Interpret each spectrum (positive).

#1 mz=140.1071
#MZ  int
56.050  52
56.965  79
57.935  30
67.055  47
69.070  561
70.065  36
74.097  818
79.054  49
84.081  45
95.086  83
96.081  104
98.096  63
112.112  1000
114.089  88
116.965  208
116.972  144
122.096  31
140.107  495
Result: Composition C8H14NO+; not identified further. (p = 1.00). tR 3.4 min.

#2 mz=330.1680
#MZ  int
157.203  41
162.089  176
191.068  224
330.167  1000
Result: Composition C17H25NNaO4+; not identified further. (p = 0.95). tR 4.3 min.

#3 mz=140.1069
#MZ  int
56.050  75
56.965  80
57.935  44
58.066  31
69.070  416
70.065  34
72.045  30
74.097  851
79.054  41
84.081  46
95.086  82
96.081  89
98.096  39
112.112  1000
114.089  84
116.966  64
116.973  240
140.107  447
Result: Composition C8H14NO+; not identified further. (p = 1.00). tR 4.4 min.

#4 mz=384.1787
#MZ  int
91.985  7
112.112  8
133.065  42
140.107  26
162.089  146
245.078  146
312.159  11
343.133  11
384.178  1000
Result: C20H27NNaO5+; most likely C20H27NO5 as [M+Na]+. No structure assigned. (p = 0.98). tR 5.7 min.

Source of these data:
Source given for the study: environmental samples
MS platform: Q Exactive
Study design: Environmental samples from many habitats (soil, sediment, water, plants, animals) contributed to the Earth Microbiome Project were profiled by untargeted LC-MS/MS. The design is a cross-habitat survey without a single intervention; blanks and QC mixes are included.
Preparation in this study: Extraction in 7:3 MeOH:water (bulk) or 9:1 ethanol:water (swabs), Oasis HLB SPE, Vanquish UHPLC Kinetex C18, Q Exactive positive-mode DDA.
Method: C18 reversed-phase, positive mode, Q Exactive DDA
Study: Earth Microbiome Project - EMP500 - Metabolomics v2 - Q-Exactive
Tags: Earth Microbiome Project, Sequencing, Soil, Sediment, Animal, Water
